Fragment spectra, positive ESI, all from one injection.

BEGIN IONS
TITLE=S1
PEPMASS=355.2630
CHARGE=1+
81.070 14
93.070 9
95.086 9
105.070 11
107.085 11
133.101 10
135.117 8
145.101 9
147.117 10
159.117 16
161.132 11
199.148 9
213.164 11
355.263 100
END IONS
The ion is C24H35O2+. Retention 265 s.
Assigned peaks: 81.070: C6H9+; 93.070: C7H9+; 95.086: C7H11+; 105.070: C8H9+; 107.085: C8H11+; 133.101: C10H13+; 135.117: C10H15+; 145.101: C11H13+; 147.117: C11H15+; 159.117: C12H15+; 161.132: C12H17+; 199.148: C15H19+; 213.164: C16H21+; 355.263: C24H35O2+ (precursor)

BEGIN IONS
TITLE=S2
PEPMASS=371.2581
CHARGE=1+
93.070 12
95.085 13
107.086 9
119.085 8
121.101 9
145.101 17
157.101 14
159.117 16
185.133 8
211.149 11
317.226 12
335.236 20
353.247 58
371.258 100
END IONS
The ion is C24H35O3+. Likely class: Steroids and steroid derivatives. Retention 266 s.
Assigned peaks: 93.070: C7H9+; 95.085: C7H11+; 107.086: C8H11+; 119.085: C9H11+; 121.101: C9H13+; 145.101: C11H13+; 157.101: C12H13+; 159.117: C12H15+; 185.133: C14H17+; 211.149: C16H19+; 317.226: C24H29+ (loss of 3 H2O); 335.236: C24H31O+ (loss of 2 H2O); 353.247: C24H33O2+ (loss of H2O); 371.258: C24H35O3+ (precursor)

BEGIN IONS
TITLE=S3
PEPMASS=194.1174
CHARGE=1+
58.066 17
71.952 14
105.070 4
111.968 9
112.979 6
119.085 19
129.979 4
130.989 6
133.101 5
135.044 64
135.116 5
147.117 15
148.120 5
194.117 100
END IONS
Ion C11H16NO2+, likely [M+H]+ of C11H15NO2; structure open. Retention 276 s.
Chance of each structure for C11H15NO2 [M+H]+: 0.11 CNC(C)Cc1cccc(C(=O)O)c1 (in silico); 0.09 4-[2-(methylamino)propyl]benzoic acid, CNC(C)Cc1ccc(C(=O)O)cc1; 0.04 Butyl 4-aminobenzoate, CCCCOC(=O)c1ccc(N)cc1; 0.76 something else
Assigned peaks: 58.066: C3H8N+; 105.070: C8H9+ (loss of C3H7NO2); 119.085: C9H11+ (loss of C2H5NO2); 133.101: C10H13+ (loss of CH3NO2); 135.044: C8H7O2+ (loss of C3H9N); 135.116: C10H15+ (loss of CHNO2); 194.117: C11H16NO2+ (precursor)

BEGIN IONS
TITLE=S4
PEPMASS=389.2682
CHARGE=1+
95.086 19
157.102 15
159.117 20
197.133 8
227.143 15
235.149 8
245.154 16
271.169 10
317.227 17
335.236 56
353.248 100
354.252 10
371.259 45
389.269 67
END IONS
The ion is C24H37O4+. Retention 278 s.
Assigned peaks: 95.086: C7H11+; 157.102: C12H13+; 159.117: C12H15+; 197.133: C15H17+; 227.143: C16H19O+; 245.154: C16H21O2+; 271.169: C18H23O2+; 317.227: C24H29+ (loss of H8O4); 335.236: C24H31O+ (loss of 3 H2O); 353.248: C24H33O2+ (loss of 2 H2O); 371.259: C24H35O3+ (loss of H2O); 389.269: C24H37O4+ (precursor)

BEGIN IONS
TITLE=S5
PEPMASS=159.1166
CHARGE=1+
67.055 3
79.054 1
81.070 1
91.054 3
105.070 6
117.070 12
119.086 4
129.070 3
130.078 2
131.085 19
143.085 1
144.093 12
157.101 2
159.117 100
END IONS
The ion is C12H15+. Retention 281 s.
Assigned peaks: 67.055: C5H7+ (loss of C7H8); 79.054: C6H7+ (loss of C6H8); 81.070: C6H9+ (loss of C6H6); 91.054: C7H7+ (loss of C5H8); 105.070: C8H9+ (loss of C4H6); 117.070: C9H9+ (loss of C3H6); 119.086: C9H11+ (loss of C3H4); 129.070: C10H9+ (loss of C2H6); 130.078: C10H10+•; 131.085: C10H11+ (loss of C2H4); 143.085: C11H11+ (loss of CH4); 144.093: C11H12+•; 159.117: C12H15+ (precursor)

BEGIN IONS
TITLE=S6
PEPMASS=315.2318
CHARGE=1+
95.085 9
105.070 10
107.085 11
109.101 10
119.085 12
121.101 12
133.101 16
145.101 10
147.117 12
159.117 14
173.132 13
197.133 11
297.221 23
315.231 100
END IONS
The ion is C21H31O2+. Retention 282 s.
Chance of each structure: 0.30 Alfaxalone, CC(=O)C1CCC2C3CCC4CC(O)CCC4(C)C3C(=O)CC12C as [M+H-H2O]+; 0.11 16-Dehydropregnenolone, CC(=O)C1=CCC2C3CC=C4CC(O)CCC4(C)C3CCC12C as [M+H]+; 0.10 21-Hydroxypregnenolone, CC12CCC(O)CC1=CCC1C2CCC2(C)C(C(=O)CO)CCC12 as [M+H-H2O]+; 0.06 CC12CC(=O)C3C(CCC4CC(O)CCC43C)C1CCC2=CCO as [M+H-H2O]+; 0.06 3alpha,20alpha,21-Trihydroxy-5beta-pregnane-11-one, CC12CC(=O)C3C(CCC4CC(O)CCC43C)C1CCC2C(O)CO as [M+H-2H2O]+; 0.37 something else
Assigned peaks: 95.085: C7H11+; 105.070: C8H9+; 107.085: C8H11+; 109.101: C8H13+; 119.085: C9H11+; 121.101: C9H13+; 133.101: C10H13+; 145.101: C11H13+; 147.117: C11H15+; 159.117: C12H15+; 173.132: C13H17+; 197.133: C15H17+; 297.221: C21H29O+ (loss of H2O); 315.231: C21H31O2+ (precursor)

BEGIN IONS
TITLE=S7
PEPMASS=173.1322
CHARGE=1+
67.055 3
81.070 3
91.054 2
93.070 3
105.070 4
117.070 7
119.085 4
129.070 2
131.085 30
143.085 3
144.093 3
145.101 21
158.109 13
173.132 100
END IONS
The ion is C13H17+. Retention 282 s.
Assigned peaks: 67.055: C5H7+; 81.070: C6H9+ (loss of C7H8); 91.054: C7H7+ (loss of C6H10); 93.070: C7H9+ (loss of C6H8); 105.070: C8H9+ (loss of C5H8); 117.070: C9H9+ (loss of C4H8); 119.085: C9H11+ (loss of C4H6); 129.070: C10H9+ (loss of C3H8); 131.085: C10H11+ (loss of C3H6); 143.085: C11H11+ (loss of C2H6); 145.101: C11H13+ (loss of C2H4); 158.109: C12H14+•; 173.132: C13H17+ (precursor)

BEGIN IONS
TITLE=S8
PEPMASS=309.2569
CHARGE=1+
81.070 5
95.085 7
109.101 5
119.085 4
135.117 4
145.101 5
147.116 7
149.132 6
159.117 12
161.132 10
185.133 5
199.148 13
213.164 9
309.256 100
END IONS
The ion is C23H33+. This ion alone may not settle the call. Retention 283 s.
Assigned peaks: 81.070: C6H9+; 95.085: C7H11+; 109.101: C8H13+; 119.085: C9H11+; 135.117: C10H15+; 145.101: C11H13+; 147.116: C11H15+; 149.132: C11H17+; 159.117: C12H15+; 161.132: C12H17+; 185.133: C14H17+; 199.148: C15H19+; 213.164: C16H21+ (loss of C7H12); 309.256: C23H33+ (precursor)

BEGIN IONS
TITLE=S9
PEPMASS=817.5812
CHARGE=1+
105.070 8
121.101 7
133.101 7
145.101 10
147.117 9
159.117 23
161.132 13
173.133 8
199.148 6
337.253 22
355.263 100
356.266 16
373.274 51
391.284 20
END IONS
The ion is C48H81O10+. Retention 283 s.
Chance of each structure for C24H40O5 [2M+H]+: 0.30 Muricholic acid, CC(CCC(=O)O)C1CCC2C3C(O)C(O)C4CC(O)CCC4(C)C3CCC12C; 0.70 something else
Assigned peaks: 105.070: C8H9+; 121.101: C9H13+; 133.101: C10H13+; 145.101: C11H13+; 147.117: C11H15+; 159.117: C12H15+; 161.132: C12H17+; 173.133: C13H17+; 199.148: C15H19+; 337.253: C24H33O+; 355.263: C24H35O2+; 373.274: C24H37O3+; 391.284: C24H39O4+

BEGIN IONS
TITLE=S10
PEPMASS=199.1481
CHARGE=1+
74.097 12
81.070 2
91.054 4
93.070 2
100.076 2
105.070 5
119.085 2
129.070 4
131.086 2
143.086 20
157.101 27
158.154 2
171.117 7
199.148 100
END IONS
The ion is C15H19+. Retention 283 s.
Assigned peaks: 81.070: C6H9+; 91.054: C7H7+; 93.070: C7H9+; 105.070: C8H9+ (loss of C7H10); 119.085: C9H11+ (loss of C6H8); 129.070: C10H9+ (loss of C5H10); 131.086: C10H11+ (loss of C5H8); 143.086: C11H11+ (loss of C4H8); 157.101: C12H13+ (loss of C3H6); 171.117: C13H15+ (loss of C2H4); 199.148: C15H19+ (precursor)

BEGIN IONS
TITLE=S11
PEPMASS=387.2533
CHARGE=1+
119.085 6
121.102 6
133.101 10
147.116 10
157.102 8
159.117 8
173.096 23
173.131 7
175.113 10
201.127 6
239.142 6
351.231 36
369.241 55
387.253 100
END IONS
The ion is C24H35O4+. Likely class: Steroids and steroid derivatives. Retention 286 s.
Assigned peaks: 119.085: C9H11+; 121.102: C9H13+; 133.101: C10H13+; 147.116: C11H15+; 157.102: C12H13+; 159.117: C12H15+; 173.096: C12H13O+; 175.113: C12H15O+; 201.127: C14H17O+; 239.142: C17H19O+; 351.231: C24H31O2+ (loss of 2 H2O); 369.241: C24H33O3+ (loss of H2O); 387.253: C24H35O4+ (precursor)

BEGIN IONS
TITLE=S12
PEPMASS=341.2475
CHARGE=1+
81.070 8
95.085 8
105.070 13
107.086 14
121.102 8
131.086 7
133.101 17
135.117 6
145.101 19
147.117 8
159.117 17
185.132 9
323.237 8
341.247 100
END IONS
Ion C23H33O2+, likely [M+H-2H2O]+ of C23H36O4; structure open. Likely class: Steroids and steroid derivatives. Retention 290 s.
Chance of each structure for C23H36O4 [M+H-2H2O]+: 0.08 CC(CC(=O)O)C1CCC2C3C=CC4CC(O)CCC4(C)C3CC(O)C12C; 0.03 CC(CC(=O)O)C1C=CC2C3C(O)CC4CC(O)CCC4(C)C3CCC12C (in silico); 0.89 something else
Assigned peaks: 81.070: C6H9+; 95.085: C7H11+; 105.070: C8H9+; 107.086: C8H11+; 121.102: C9H13+; 131.086: C10H11+; 133.101: C10H13+; 135.117: C10H15+; 145.101: C11H13+; 147.117: C11H15+; 159.117: C12H15+; 185.132: C14H17+; 323.237: C23H31O+ (loss of H2O); 341.247: C23H33O2+ (precursor)

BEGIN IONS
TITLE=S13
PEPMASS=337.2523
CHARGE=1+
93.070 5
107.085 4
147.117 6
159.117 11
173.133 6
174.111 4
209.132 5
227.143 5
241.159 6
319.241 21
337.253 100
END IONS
The ion is C24H33O+. Likely class: Steroids and steroid derivatives. May be an in-source fragment. Retention 292 s.
Assigned peaks: 93.070: C7H9+; 107.085: C8H11+; 147.117: C11H15+; 159.117: C12H15+; 173.133: C13H17+; 209.132: C16H17+; 227.143: C16H19O+; 241.159: C17H21O+ (loss of C7H12); 319.241: C24H31+ (loss of H2O); 337.253: C24H33O+ (precursor)

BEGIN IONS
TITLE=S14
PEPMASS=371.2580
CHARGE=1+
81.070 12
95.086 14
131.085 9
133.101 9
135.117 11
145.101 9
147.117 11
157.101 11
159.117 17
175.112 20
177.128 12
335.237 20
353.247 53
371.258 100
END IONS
The ion is C24H35O3+. Retention 293 s.
Assigned peaks: 81.070: C6H9+; 95.086: C7H11+; 131.085: C10H11+; 133.101: C10H13+; 135.117: C10H15+; 145.101: C11H13+; 147.117: C11H15+; 157.101: C12H13+; 159.117: C12H15+; 175.112: C12H15O+; 177.128: C12H17O+; 335.237: C24H31O+ (loss of 2 H2O); 353.247: C24H33O2+ (loss of H2O); 371.258: C24H35O3+ (precursor)

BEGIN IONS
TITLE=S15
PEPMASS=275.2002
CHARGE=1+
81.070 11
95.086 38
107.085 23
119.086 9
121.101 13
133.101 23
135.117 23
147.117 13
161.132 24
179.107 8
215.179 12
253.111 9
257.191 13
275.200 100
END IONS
The ion is C18H27O2+. Retention 300 s.
Assigned peaks: 81.070: C6H9+; 95.086: C7H11+; 107.085: C8H11+; 119.086: C9H11+; 121.101: C9H13+; 133.101: C10H13+; 135.117: C10H15+; 147.117: C11H15+; 161.132: C12H17+; 179.107: C11H15O2+ (loss of C7H12); 215.179: C16H23+ (loss of C2H4O2); 257.191: C18H25O+ (loss of H2O); 275.200: C18H27O2+ (precursor)

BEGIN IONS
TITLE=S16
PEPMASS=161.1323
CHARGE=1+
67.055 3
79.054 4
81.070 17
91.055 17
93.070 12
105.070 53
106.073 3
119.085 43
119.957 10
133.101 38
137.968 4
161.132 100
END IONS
The ion is C12H17+. Retention 301 s.
Assigned peaks: 67.055: C5H7+ (loss of C7H10); 79.054: C6H7+ (loss of C6H10); 81.070: C6H9+ (loss of C6H8); 91.055: C7H7+ (loss of C5H10); 93.070: C7H9+ (loss of C5H8); 105.070: C8H9+ (loss of C4H8); 119.085: C9H11+ (loss of C3H6); 133.101: C10H13+ (loss of C2H4); 161.132: C12H17+ (precursor)

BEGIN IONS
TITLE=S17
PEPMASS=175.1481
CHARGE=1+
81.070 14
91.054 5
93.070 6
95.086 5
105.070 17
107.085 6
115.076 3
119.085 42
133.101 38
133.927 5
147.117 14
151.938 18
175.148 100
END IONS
The ion is C13H19+. Retention 302 s.
Assigned peaks: 81.070: C6H9+ (loss of C7H10); 91.054: C7H7+ (loss of C6H12); 93.070: C7H9+ (loss of C6H10); 95.086: C7H11+ (loss of C6H8); 105.070: C8H9+ (loss of C5H10); 107.085: C8H11+ (loss of C5H8); 119.085: C9H11+ (loss of C4H8); 133.101: C10H13+ (loss of C3H6); 147.117: C11H15+ (loss of C2H4); 175.148: C13H19+ (precursor)

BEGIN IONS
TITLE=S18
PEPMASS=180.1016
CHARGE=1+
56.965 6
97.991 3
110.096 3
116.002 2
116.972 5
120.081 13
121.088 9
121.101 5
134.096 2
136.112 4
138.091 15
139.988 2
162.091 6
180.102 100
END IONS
The ion is C10H14NO2+. Retention 310 s.
Assigned peaks: 110.096: C7H12N+ (loss of C3H2O2); 120.081: C8H10N+ (loss of C2H4O2); 121.088: C8H11N+•; 121.101: C9H13+ (loss of CHNO2); 134.096: C9H12N+ (loss of CH2O2); 136.112: C9H14N+ (loss of CO2); 138.091: C8H12NO+ (loss of C2H2O); 162.091: C10H12NO+ (loss of H2O); 180.102: C10H14NO2+ (precursor)

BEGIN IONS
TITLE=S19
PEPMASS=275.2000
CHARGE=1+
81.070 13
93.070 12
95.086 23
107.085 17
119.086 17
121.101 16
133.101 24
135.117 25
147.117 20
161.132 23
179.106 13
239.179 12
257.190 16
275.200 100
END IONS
The ion is C18H27O2+. Retention 310 s.
Assigned peaks: 81.070: C6H9+; 93.070: C7H9+; 95.086: C7H11+; 107.085: C8H11+; 119.086: C9H11+; 121.101: C9H13+; 133.101: C10H13+; 135.117: C10H15+; 147.117: C11H15+; 161.132: C12H17+; 179.106: C11H15O2+ (loss of C7H12); 239.179: C18H23+ (loss of 2 H2O); 257.190: C18H25O+ (loss of H2O); 275.200: C18H27O2+ (precursor)

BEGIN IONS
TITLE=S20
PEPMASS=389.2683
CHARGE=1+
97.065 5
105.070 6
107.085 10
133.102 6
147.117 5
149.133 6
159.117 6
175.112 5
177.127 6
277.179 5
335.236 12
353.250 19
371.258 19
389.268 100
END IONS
The ion is C24H37O4+. Likely class: Steroids and steroid derivatives. Retention 311 s.
Assigned peaks: 97.065: C6H9O+; 105.070: C8H9+; 107.085: C8H11+; 133.102: C10H13+; 147.117: C11H15+; 149.133: C11H17+; 159.117: C12H15+; 175.112: C12H15O+; 177.127: C12H17O+; 277.179: C17H25O3+; 335.236: C24H31O+ (loss of 3 H2O); 371.258: C24H35O3+ (loss of H2O); 389.268: C24H37O4+ (precursor)

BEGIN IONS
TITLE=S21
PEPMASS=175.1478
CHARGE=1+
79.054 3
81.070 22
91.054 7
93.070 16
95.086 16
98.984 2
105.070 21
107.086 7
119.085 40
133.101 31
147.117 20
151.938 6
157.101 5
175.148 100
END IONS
The ion is C13H19+. Retention 314 s.
Chance of each structure for C13H20O [M+H-H2O]+: 0.12 2,5,5-trimethyl-1,3,6,7-tetrahydronaphthalen-2-ol, CC1(O)CC=C2C(=CCCC2(C)C)C1; 0.03 CC1=CC2=CC(O)CC(C)(C)C2CC1 (in silico); 0.85 something else
Assigned peaks: 79.054: C6H7+ (loss of C7H12); 81.070: C6H9+ (loss of C7H10); 91.054: C7H7+ (loss of C6H12); 93.070: C7H9+ (loss of C6H10); 95.086: C7H11+ (loss of C6H8); 105.070: C8H9+ (loss of C5H10); 107.086: C8H11+ (loss of C5H8); 119.085: C9H11+ (loss of C4H8); 133.101: C10H13+ (loss of C3H6); 147.117: C11H15+ (loss of C2H4); 175.148: C13H19+ (precursor)

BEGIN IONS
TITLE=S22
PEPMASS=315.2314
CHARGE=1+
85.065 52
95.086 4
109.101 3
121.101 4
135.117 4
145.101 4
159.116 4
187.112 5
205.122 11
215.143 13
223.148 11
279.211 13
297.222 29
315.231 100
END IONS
The ion is C21H31O2+. Retention 318 s.
Assigned peaks: 85.065: C5H9O+; 95.086: C7H11+; 109.101: C8H13+; 121.101: C9H13+; 135.117: C10H15+; 145.101: C11H13+; 159.116: C12H15+; 187.112: C13H15O+; 205.122: C13H17O2+; 215.143: C15H19O+; 279.211: C21H27+ (loss of 2 H2O); 297.222: C21H29O+ (loss of H2O); 315.231: C21H31O2+ (precursor)

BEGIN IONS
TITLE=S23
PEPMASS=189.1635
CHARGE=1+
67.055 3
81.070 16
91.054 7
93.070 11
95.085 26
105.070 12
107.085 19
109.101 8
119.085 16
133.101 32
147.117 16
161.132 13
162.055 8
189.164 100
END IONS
The ion is C14H21+. Retention 319 s.
Assigned peaks: 67.055: C5H7+; 81.070: C6H9+; 91.054: C7H7+ (loss of C7H14); 93.070: C7H9+ (loss of C7H12); 95.085: C7H11+ (loss of C7H10); 105.070: C8H9+ (loss of C6H12); 107.085: C8H11+ (loss of C6H10); 109.101: C8H13+ (loss of C6H8); 119.085: C9H11+ (loss of C5H10); 133.101: C10H13+ (loss of C4H8); 147.117: C11H15+ (loss of C3H6); 161.132: C12H17+ (loss of C2H4); 189.164: C14H21+ (precursor)

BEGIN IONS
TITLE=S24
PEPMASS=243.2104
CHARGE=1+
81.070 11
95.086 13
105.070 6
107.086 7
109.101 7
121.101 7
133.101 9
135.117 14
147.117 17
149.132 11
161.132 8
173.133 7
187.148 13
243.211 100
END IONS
The ion is C18H27+. Retention 320 s.
Assigned peaks: 81.070: C6H9+; 95.086: C7H11+; 105.070: C8H9+; 107.086: C8H11+; 109.101: C8H13+; 121.101: C9H13+; 133.101: C10H13+; 135.117: C10H15+; 147.117: C11H15+ (loss of C7H12); 149.132: C11H17+ (loss of C7H10); 161.132: C12H17+ (loss of C6H10); 173.133: C13H17+ (loss of C5H10); 187.148: C14H19+ (loss of C4H8); 243.211: C18H27+ (precursor)

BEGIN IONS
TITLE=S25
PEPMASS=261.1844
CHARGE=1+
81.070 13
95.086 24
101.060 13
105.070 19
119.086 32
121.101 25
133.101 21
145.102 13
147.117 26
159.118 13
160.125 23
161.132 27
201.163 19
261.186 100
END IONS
The ion is C17H25O2+. Retention 320 s.
Assigned peaks: 81.070: C6H9+; 95.086: C7H11+; 101.060: C5H9O2+; 105.070: C8H9+; 119.086: C9H11+; 121.101: C9H13+; 133.101: C10H13+; 145.102: C11H13+; 147.117: C11H15+; 160.125: C12H16+•; 161.132: C12H17+; 201.163: C15H21+ (loss of C2H4O2); 261.186: C17H25O2+ (precursor)

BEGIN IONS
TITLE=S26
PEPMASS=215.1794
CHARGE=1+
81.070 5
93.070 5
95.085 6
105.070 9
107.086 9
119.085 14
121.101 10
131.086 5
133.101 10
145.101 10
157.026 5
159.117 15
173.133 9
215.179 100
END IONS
The ion is C16H23+. Retention 320 s.
Assigned peaks: 81.070: C6H9+; 93.070: C7H9+; 95.085: C7H11+; 105.070: C8H9+; 107.086: C8H11+; 119.085: C9H11+ (loss of C7H12); 121.101: C9H13+ (loss of C7H10); 131.086: C10H11+ (loss of C6H12); 133.101: C10H13+ (loss of C6H10); 145.101: C11H13+ (loss of C5H10); 159.117: C12H15+ (loss of C4H8); 173.133: C13H17+ (loss of C3H6); 215.179: C16H23+ (precursor)

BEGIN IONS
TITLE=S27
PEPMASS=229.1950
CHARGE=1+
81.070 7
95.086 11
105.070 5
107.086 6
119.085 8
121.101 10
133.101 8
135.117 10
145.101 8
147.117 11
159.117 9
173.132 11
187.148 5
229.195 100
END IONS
The ion is C17H25+. Retention 320 s.
Assigned peaks: 81.070: C6H9+; 95.086: C7H11+; 105.070: C8H9+; 107.086: C8H11+; 119.085: C9H11+; 121.101: C9H13+; 133.101: C10H13+ (loss of C7H12); 135.117: C10H15+ (loss of C7H10); 145.101: C11H13+ (loss of C6H12); 147.117: C11H15+ (loss of C6H10); 159.117: C12H15+ (loss of C5H10); 173.132: C13H17+ (loss of C4H8); 187.148: C14H19+ (loss of C3H6); 229.195: C17H25+ (precursor)

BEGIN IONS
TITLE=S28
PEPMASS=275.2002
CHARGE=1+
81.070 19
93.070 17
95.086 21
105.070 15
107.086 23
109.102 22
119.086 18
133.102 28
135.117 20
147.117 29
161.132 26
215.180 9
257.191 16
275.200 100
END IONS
The ion is C18H27O2+. Retention 322 s.
Assigned peaks: 81.070: C6H9+; 93.070: C7H9+; 95.086: C7H11+; 105.070: C8H9+; 107.086: C8H11+; 109.102: C8H13+; 119.086: C9H11+; 133.102: C10H13+; 135.117: C10H15+; 147.117: C11H15+; 161.132: C12H17+; 215.180: C16H23+ (loss of C2H4O2); 257.191: C18H25O+ (loss of H2O); 275.200: C18H27O2+ (precursor)

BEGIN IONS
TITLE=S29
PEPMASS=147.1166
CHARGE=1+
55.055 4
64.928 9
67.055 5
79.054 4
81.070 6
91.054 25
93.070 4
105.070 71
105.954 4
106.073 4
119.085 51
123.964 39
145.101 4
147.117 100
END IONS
The ion is C11H15+. Retention 323 s.
Assigned peaks: 55.055: C4H7+ (loss of C7H8); 67.055: C5H7+ (loss of C6H8); 79.054: C6H7+ (loss of C5H8); 81.070: C6H9+ (loss of C5H6); 91.054: C7H7+ (loss of C4H8); 93.070: C7H9+ (loss of C4H6); 105.070: C8H9+ (loss of C3H6); 119.085: C9H11+ (loss of C2H4); 147.117: C11H15+ (precursor)

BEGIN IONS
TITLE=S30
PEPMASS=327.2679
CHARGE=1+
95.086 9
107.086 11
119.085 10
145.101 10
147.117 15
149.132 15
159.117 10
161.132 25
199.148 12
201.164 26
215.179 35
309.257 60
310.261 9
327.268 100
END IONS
The ion is C23H35O+. Retention 325 s.
Chance of each structure for C23H34O [M+H]+: 0.07 C=C1C=CCC23CCC4C(CCC5CC(O)CCC54C)C2CCC13; 0.06 C#CC(C)C1CCC2C3CC=C4CC(O)CCC4(C)C3CCC12C; 0.03 CC1CC(O)CC2CCC3=C4CCC5CCCCC5C4=CCC3C12; 0.84 something else
Assigned peaks: 95.086: C7H11+; 107.086: C8H11+; 119.085: C9H11+; 145.101: C11H13+; 147.117: C11H15+; 149.132: C11H17+; 159.117: C12H15+; 161.132: C12H17+; 199.148: C15H19+; 201.164: C15H21+; 215.179: C16H23+; 309.257: C23H33+ (loss of H2O); 327.268: C23H35O+ (precursor)

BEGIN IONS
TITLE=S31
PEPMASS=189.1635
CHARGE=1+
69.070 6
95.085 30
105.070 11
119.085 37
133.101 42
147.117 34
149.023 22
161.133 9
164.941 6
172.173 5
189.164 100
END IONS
The ion is C14H21+. Retention 330 s.
Assigned peaks: 69.070: C5H9+; 95.085: C7H11+ (loss of C7H10); 105.070: C8H9+ (loss of C6H12); 119.085: C9H11+ (loss of C5H10); 133.101: C10H13+ (loss of C4H8); 147.117: C11H15+ (loss of C3H6); 161.133: C12H17+ (loss of C2H4); 189.164: C14H21+ (precursor)

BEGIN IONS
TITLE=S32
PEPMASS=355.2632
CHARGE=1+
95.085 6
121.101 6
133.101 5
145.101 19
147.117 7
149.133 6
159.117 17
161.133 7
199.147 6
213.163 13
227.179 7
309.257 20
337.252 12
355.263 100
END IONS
The ion is C24H35O2+. Retention 338 s.
Assigned peaks: 95.085: C7H11+; 121.101: C9H13+; 133.101: C10H13+; 145.101: C11H13+; 147.117: C11H15+; 149.133: C11H17+; 159.117: C12H15+; 161.133: C12H17+; 199.147: C15H19+; 213.163: C16H21+; 227.179: C17H23+; 309.257: C23H33+ (loss of CH2O2); 337.252: C24H33O+ (loss of H2O); 355.263: C24H35O2+ (precursor)

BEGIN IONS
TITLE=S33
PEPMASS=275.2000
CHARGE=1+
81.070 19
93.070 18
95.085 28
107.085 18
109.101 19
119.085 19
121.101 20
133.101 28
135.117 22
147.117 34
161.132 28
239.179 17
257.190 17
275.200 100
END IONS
The ion is C18H27O2+. Retention 344 s.
Assigned peaks: 81.070: C6H9+; 93.070: C7H9+; 95.085: C7H11+; 107.085: C8H11+; 109.101: C8H13+; 119.085: C9H11+; 121.101: C9H13+; 133.101: C10H13+; 135.117: C10H15+; 147.117: C11H15+; 161.132: C12H17+; 239.179: C18H23+ (loss of 2 H2O); 257.190: C18H25O+ (loss of H2O); 275.200: C18H27O2+ (precursor)

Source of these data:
Source: Rattus
Instrument: Q Exactive
Preparation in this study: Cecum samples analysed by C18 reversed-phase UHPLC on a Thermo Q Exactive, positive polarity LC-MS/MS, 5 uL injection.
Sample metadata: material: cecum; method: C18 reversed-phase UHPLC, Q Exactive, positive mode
Title: SEED - Rat Cecum
